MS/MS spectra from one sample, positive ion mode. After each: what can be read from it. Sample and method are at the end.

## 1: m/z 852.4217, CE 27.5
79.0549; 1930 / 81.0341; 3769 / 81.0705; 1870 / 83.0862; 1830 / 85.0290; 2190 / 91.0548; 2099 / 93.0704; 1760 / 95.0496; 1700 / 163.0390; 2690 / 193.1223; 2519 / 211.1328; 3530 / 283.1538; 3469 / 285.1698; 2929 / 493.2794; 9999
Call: Ion C39H66NO19+, likely [M+NH4]+ of C39H62O19; structure open.
Annotated peaks: 79.0549 C6H7+; 81.0341 C5H5O+; 81.0705 C6H9+; 83.0862 C6H11+; 85.0290 C4H5O2+; 91.0548 C7H7+; 93.0704 C7H9+; 95.0496 C6H7O+; 163.0390 C9H7O3+; 193.1223 C12H17O2+; 211.1328 C12H19O3+; 283.1538 C15H23O5+; 285.1698 C15H25O5+; 493.2794 C27H41O8+

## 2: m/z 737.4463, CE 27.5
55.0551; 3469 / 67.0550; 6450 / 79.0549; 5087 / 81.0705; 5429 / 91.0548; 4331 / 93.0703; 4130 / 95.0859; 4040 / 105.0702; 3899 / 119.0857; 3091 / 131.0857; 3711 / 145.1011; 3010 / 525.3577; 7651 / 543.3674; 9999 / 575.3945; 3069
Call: Ion formula C40H65O12+; adduct and structure open.
Annotated peaks: 55.0551 C4H7+; 67.0550 C5H7+; 79.0549 C6H7+; 81.0705 C6H9+; 91.0548 C7H7+; 93.0703 C7H9+; 95.0859 C7H11+; 105.0702 C8H9+; 119.0857 C9H11+; 131.0857 C10H11+; 145.1011 C11H13+; 525.3577 C33H49O5+; 543.3674 C33H51O6+ (loss of C7H14O6); 575.3945 C34H55O7+ (loss of C6H10O5)

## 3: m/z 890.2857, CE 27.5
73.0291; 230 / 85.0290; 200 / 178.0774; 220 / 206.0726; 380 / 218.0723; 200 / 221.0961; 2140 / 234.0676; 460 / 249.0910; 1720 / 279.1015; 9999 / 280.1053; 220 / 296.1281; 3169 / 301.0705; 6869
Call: Unassigned.

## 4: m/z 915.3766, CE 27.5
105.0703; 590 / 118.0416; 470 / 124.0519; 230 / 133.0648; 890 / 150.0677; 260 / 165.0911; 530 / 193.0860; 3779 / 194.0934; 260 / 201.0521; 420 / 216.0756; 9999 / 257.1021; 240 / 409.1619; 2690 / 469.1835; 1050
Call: Ion formula C48H60NaO16+; adduct and structure open.
Possible structures for C24H30O8 [2M+Na]+ (probability): 20% CC=Cc1cc(OC)c(OC(C)C(OC(C)=O)c2cc(OC)c(O)c(OC)c2)c(OC)c1; 80% not listed
Annotated peaks: 105.0703 C8H9+; 133.0648 C9H9O+; 165.0911 C10H13O2+; 193.0860 C11H13O3+; 201.0521 C10H10NaO3+; 216.0756 C11H13NaO3+•; 409.1619 C22H26NaO6+; 469.1835 C24H30NaO8+

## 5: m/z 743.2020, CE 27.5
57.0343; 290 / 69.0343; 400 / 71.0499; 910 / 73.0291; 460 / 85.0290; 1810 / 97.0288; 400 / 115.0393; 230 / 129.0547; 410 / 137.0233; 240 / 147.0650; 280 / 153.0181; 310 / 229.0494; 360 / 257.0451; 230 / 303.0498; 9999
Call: Ion formula C32H39O20+; adduct and structure open. Class: Flavonoids.
Annotated peaks: 69.0343 C4H5O+; 71.0499 C4H7O+; 73.0291 C3H5O2+; 85.0290 C4H5O2+; 97.0288 C5H5O2+; 129.0547 C6H9O3+; 303.0498 C15H11O7+

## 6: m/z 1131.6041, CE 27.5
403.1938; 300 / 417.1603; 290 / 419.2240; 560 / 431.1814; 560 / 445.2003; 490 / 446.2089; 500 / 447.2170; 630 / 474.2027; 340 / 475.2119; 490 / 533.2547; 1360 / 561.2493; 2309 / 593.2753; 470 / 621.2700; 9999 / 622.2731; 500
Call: Unknown.

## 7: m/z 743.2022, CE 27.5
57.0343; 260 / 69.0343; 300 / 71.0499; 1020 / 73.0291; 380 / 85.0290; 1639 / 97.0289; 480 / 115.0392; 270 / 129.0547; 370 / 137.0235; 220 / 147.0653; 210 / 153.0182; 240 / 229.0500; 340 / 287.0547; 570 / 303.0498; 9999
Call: Ion formula C32H39O20+; adduct and structure open.
Annotated peaks: 71.0499 C4H7O+; 85.0290 C4H5O2+; 97.0289 C5H5O2+; 287.0547 C15H11O6+; 303.0498 C15H11O7+

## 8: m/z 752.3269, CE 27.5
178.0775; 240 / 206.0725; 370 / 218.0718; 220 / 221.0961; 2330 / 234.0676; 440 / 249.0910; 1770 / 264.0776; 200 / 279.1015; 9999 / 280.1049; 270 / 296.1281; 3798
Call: Unknown.

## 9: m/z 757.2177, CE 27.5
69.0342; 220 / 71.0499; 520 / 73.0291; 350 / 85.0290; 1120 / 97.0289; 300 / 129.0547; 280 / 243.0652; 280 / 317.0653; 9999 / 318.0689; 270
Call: Ion formula C33H41O20+; adduct and structure open. Class: Flavonoids.
Annotated peaks: 71.0499 C4H7O+; 85.0290 C4H5O2+; 317.0653 C16H13O7+

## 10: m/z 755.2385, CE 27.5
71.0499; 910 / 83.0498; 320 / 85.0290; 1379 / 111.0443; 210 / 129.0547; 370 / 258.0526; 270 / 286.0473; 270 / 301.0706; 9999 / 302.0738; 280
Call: Neutral formula C34H42O19 ([M+H]+); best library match Oxytroflavoside G, SMILES COc1cc(O)c2c(=O)c(OC3OC(COC4OC(C)C(O)C(O)C4O)C(O)C(O)C3OC3OC(C)C(O)C(O)C3O)c(-c3ccc(O)cc3)oc2c1. The isomer Catharticin (COc1cc(O)c2c(=O)c(OC3OC(COC4OC(C)C(O)C(OC5OC(C)C(O)C(O)C5O)C4O)C(O)C(O)C3O)c(-c3ccc(O)cc3)oc2c1) fits about as well. Class: Flavonoids. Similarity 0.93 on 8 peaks.
Annotated peaks: 71.0499 C4H7O+; 83.0498 C5H7O+; 85.0290 C4H5O2+; 111.0443 C6H7O2+; 129.0547 C6H9O3+; 301.0706 C16H13O6+

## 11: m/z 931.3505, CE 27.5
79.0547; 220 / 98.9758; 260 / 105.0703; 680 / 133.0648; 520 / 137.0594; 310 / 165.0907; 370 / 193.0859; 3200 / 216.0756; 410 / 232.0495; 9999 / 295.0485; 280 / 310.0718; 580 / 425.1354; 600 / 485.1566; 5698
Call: No confident match or formula.

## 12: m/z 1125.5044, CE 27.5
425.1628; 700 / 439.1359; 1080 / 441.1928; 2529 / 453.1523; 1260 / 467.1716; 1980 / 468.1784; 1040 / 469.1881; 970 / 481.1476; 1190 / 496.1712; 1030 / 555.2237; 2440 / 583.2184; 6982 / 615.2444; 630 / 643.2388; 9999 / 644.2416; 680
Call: Unknown.

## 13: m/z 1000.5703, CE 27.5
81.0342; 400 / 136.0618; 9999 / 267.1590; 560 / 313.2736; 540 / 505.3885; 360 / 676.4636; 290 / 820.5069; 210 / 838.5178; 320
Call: No annotation.

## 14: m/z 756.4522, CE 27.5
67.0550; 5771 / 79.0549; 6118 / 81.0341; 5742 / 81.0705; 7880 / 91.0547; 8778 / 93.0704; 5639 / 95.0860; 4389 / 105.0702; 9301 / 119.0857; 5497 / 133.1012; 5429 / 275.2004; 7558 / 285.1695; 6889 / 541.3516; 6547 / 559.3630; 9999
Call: Ion C39H66NO13+, likely [M+NH4]+ of C39H62O13; structure open.
Annotated peaks: 67.0550 C5H7+; 79.0549 C6H7+; 81.0341 C5H5O+; 81.0705 C6H9+; 91.0547 C7H7+; 93.0704 C7H9+; 95.0860 C7H11+; 105.0702 C8H9+; 119.0857 C9H11+; 133.1012 C10H13+; 275.2004 C18H27O2+; 285.1695 C15H25O5+; 559.3630 C33H51O7+ (loss of C6H15NO6)

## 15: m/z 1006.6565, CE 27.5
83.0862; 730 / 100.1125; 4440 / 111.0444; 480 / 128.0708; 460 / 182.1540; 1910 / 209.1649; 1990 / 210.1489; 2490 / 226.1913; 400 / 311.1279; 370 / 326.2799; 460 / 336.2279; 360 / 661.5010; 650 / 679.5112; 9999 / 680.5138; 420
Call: No annotation.

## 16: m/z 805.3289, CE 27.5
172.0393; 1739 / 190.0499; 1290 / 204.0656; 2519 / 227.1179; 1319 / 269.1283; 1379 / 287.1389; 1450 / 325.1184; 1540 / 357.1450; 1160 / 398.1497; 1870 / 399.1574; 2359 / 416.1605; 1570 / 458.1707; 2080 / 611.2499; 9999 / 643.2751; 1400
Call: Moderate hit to Ep-PxB-5, C=CC1=C(C)C(=Cc2[nH]c(C3c4[nH]c(Cc5[nH]c(C=O)c(C)c5CCOC5OC(CO)C(O)C(O)C5O)c(C)c4C(=O)C3C(=O)OC)c(CCC(=O)O)c2C)NC1=O; C41H48N4O13 as [M+H]+. The formula is firmer than the structure.
Annotated peaks: 190.0499 C10H8NO3+; 204.0656 C11H10NO3+; 227.1179 C14H15N2O+; 269.1283 C16H17N2O2+; 287.1389 C16H19N2O3+; 325.1184 C18H17N2O4+; 357.1450 C19H21N2O5+; 398.1497 C24H20N3O3+; 399.1574 C24H21N3O3+•; 416.1605 C24H22N3O4+; 458.1707 C26H24N3O5+

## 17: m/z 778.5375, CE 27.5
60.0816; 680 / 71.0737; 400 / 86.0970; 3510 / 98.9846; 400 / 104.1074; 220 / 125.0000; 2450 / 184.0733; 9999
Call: phosphatidylcholine; PC 36:6; C44H76NO8P; [M+H]+. Sum composition; the individual chains are not resolved.
Annotated peaks: 60.0816 C3H10N+; 86.0970 C5H12N+; 98.9846 H4O4P+; 125.0000 C2H6O4P+; 184.0733 C5H15NO4P+

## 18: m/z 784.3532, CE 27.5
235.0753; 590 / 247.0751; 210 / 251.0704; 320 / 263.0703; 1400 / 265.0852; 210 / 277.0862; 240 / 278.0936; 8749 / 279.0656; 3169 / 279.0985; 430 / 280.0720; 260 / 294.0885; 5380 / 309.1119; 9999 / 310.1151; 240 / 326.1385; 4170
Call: Unassigned.

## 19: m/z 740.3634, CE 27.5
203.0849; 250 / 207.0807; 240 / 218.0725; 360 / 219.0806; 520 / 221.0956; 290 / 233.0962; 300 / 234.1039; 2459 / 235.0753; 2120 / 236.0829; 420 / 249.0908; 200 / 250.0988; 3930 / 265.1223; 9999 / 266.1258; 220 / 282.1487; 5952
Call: Not annotated.

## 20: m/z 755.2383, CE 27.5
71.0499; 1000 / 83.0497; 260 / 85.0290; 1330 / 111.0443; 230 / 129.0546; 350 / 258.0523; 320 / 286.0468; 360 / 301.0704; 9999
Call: [M+H]+, C34H42O19, COc1cc(O)c2c(=O)c(OC3OC(COC4OC(C)C(O)C(O)C4O)C(O)C(O)C3OC3OC(C)C(O)C(O)C3O)c(-c3ccc(O)cc3)oc2c1, Oxytroflavoside G [level 2] Could also be Catharticin (COc1cc(O)c2c(=O)c(OC3OC(COC4OC(C)C(O)C(OC5OC(C)C(O)C(O)C5O)C4O)C(O)C(O)C3O)c(-c3ccc(O)cc3)oc2c1). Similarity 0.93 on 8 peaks.
Annotated peaks: 71.0499 C4H7O+; 83.0497 C5H7O+; 85.0290 C4H5O2+; 111.0443 C6H7O2+; 129.0546 C6H9O3+; 301.0704 C16H13O6+

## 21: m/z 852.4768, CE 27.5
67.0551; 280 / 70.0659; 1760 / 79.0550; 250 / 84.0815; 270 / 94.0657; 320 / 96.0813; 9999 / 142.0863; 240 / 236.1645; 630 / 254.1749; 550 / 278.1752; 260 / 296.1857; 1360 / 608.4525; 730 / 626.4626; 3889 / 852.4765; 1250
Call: No annotation.

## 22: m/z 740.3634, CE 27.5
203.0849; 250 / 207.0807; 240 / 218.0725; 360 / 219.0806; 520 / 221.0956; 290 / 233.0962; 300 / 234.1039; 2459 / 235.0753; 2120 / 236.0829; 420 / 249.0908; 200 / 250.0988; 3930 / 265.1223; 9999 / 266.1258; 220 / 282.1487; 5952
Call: No confident match or formula.

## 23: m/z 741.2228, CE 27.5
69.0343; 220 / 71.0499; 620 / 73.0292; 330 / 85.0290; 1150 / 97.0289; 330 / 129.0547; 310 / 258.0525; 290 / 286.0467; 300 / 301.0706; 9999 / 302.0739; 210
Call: Ion formula C33H41O19+; adduct and structure open. Class: Flavonoids.
Annotated peaks: 71.0499 C4H7O+; 85.0290 C4H5O2+; 301.0706 C16H13O6+

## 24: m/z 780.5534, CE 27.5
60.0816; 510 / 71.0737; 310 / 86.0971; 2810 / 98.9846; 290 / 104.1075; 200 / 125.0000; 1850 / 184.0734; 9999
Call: Level 3: PC 36:5 | C44H78NO8P | [M+H]+. Only the total of carbons and double bonds is known.
Annotated peaks: 60.0816 C3H10N+; 86.0971 C5H12N+; 125.0000 C2H6O4P+; 184.0734 C5H15NO4P+

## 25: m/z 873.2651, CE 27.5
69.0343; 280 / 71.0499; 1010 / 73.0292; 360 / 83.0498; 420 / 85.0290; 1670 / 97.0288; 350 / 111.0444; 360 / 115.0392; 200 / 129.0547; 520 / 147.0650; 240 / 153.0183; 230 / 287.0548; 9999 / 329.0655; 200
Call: Ion formula C38H49O23+; adduct and structure open. Class: Flavonoids.
Annotated peaks: 71.0499 C4H7O+; 83.0498 C5H7O+; 85.0290 C4H5O2+; 129.0547 C6H9O3+; 287.0548 C15H11O6+

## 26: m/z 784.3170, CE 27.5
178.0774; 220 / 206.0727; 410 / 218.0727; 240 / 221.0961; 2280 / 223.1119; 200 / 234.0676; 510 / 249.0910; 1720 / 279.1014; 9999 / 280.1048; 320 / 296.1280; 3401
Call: No annotation.

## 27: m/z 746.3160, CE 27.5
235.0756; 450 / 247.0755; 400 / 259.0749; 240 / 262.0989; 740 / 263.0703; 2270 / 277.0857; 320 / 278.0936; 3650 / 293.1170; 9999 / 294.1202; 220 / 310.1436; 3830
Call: No confident match or formula.

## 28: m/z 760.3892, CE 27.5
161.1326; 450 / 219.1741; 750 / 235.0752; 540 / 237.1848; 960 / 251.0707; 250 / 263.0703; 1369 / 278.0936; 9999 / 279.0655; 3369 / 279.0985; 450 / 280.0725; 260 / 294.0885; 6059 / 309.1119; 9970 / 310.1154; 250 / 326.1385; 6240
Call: Unknown.

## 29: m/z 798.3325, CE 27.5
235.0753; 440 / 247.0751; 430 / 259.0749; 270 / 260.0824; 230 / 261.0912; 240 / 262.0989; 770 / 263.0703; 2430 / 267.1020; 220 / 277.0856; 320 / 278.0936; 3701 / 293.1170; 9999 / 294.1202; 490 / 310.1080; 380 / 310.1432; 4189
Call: Unassigned.

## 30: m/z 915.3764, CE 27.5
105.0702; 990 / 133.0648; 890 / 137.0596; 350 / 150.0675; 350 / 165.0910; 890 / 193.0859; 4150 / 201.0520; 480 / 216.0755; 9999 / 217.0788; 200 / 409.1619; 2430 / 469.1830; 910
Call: Ion formula C48H60NaO16+; adduct and structure open.
Possible structures for C24H30O8 [2M+Na]+ (probability): 20% CC=Cc1cc(OC)c(OC(C)C(OC(C)=O)c2cc(OC)c(O)c(OC)c2)c(OC)c1; 80% not listed
Annotated peaks: 105.0702 C8H9+; 133.0648 C9H9O+; 165.0910 C10H13O2+; 193.0859 C11H13O3+; 201.0520 C10H10NaO3+; 216.0755 C11H13NaO3+•; 409.1619 C22H26NaO6+; 469.1830 C24H30NaO8+

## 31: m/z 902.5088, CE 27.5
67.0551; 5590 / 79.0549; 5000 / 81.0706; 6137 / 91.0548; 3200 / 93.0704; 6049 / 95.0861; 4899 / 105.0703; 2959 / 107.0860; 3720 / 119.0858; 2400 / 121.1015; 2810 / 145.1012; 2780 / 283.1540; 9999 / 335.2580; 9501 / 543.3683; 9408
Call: Ion C45H76NO17+, likely [M+NH4]+ of C45H72O17; structure open.
Annotated peaks: 67.0551 C5H7+; 79.0549 C6H7+; 81.0706 C6H9+; 91.0548 C7H7+; 93.0704 C7H9+; 95.0861 C7H11+; 105.0703 C8H9+; 107.0860 C8H11+; 119.0858 C9H11+; 121.1015 C9H13+; 145.1012 C11H13+; 283.1540 C15H23O5+; 335.2580 C21H35O3+; 543.3683 C33H51O6+

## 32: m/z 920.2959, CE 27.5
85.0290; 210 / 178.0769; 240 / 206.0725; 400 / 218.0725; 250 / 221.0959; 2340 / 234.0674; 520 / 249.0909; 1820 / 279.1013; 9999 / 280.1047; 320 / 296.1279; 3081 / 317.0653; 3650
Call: Unknown.

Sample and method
Source given for the study: Liriodendron chinense
Instrument: Q Exactive
Title: Reference metabolome of Liriodendron chinense, several tissues, redundant spectra removed
